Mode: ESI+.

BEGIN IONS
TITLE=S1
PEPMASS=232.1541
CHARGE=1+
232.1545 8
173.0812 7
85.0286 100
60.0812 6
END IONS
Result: CAR 4:0, C11H21NO4, [M+H]+; acylcarnitine by its class-specific fragments.
Assigned peaks: 60.0812 C3H10N+ | 85.0286 C4H5O2+ | 173.0812 C8H13O4+ (loss of C3H9N) | 232.1545 C11H22NO4+ (precursor)

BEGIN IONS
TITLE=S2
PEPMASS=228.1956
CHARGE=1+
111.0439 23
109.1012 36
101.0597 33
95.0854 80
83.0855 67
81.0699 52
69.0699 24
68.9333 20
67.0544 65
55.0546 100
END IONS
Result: Ion formula C13H26NO2+; adduct and structure open.
Assigned peaks: 55.0546 C4H7+ | 67.0544 C5H7+ | 69.0699 C5H9+ | 81.0699 C6H9+ | 83.0855 C6H11+ | 95.0854 C7H11+ | 101.0597 C5H9O2+ | 109.1012 C8H13+ | 111.0439 C6H7O2+

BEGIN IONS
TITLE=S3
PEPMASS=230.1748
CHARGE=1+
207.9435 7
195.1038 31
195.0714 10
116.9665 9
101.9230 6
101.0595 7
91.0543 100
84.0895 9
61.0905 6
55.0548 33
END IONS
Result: Ion formula C12H24NO3+; adduct and structure open.
Assigned peaks: 55.0548 C4H7+ | 91.0543 C7H7+ | 101.0595 C5H9O2+

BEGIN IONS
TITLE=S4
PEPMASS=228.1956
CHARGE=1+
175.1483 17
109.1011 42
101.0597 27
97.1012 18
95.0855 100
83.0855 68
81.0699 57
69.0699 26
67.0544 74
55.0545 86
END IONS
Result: Ion formula C13H26NO2+; adduct and structure open.
Assigned peaks: 55.0545 C4H7+ | 67.0544 C5H7+ | 69.0699 C5H9+ | 81.0699 C6H9+ | 83.0855 C6H11+ | 95.0855 C7H11+ | 97.1012 C7H13+ | 101.0597 C5H9O2+ | 109.1011 C8H13+ | 175.1483 C13H19+ (loss of 2 H2O + NH3)

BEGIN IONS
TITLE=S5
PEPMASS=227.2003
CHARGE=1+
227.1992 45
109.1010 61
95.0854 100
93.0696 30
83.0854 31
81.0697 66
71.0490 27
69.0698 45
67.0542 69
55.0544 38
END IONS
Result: Likely formula C14H26O2 ([M+H]+, ion C14H27O2+).
Chance of each structure for C14H26O2 [M+H]+: oxacyclopentadecan-8-one, O=C1CCCCCCCOCCCCCC1: 6% | 14-hydroxytetradec-9-en-2-one, CC(=O)CCCCCCC=CCCCCO: 5% | tetradeca-5,9-diene-1,14-diol, OCCCCC=CCCC=CCCCCO: 4% | not listed: 85%
Assigned peaks: 55.0544 C4H7+ | 67.0542 C5H7+ | 69.0698 C5H9+ | 71.0490 C4H7O+ | 81.0697 C6H9+ | 83.0854 C6H11+ | 93.0696 C7H9+ | 95.0854 C7H11+ | 109.1010 C8H13+ | 227.1992 C14H27O2+ (precursor)

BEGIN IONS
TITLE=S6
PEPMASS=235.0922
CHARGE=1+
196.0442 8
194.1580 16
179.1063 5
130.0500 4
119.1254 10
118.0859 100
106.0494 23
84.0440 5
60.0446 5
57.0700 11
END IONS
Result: Likely formula C8H14N2O6 ([M+H]+, ion C8H15N2O6+).
Chance of each structure for C8H14N2O6 [M+H]+: NC(CCC(=O)NC(CO)C(=O)O)C(=O)O: 14% | H-glu-ser-oh, NC(CCC(=O)O)C(=O)NC(CO)C(=O)O: 5% | not listed: 81%
Assigned peaks: 57.0700 C4H9+ | 60.0446 C2H6NO+ | 84.0440 C4H6NO+ | 106.0494 C3H8NO3+ | 118.0859 C5H12NO2+ | 130.0500 C5H8NO3+

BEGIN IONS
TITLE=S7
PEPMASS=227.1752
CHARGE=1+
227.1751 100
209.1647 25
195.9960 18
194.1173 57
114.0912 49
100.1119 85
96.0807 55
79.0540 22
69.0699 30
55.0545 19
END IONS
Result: Ion formula C12H23N2O2+; adduct and structure open.
Assigned peaks: 55.0545 C4H7+ | 69.0699 C5H9+ | 79.0540 C6H7+ | 96.0807 C6H10N+ | 100.1119 C6H14N+ | 114.0912 C6H12NO+ | 209.1647 C12H21N2O+ (loss of H2O) | 227.1751 C12H23N2O2+ (precursor)

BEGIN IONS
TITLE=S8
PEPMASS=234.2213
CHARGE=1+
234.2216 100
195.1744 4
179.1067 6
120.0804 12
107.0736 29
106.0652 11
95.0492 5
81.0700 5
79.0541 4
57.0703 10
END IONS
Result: Likely formula C16H27N ([M+H]+, ion C16H28N+).
Assigned peaks: 57.0703 C4H9+ | 79.0541 C6H7+ | 81.0700 C6H9+ | 106.0652 C7H8N+ | 107.0736 C7H9N+• | 120.0804 C8H10N+ | 234.2216 C16H28N+ (precursor)
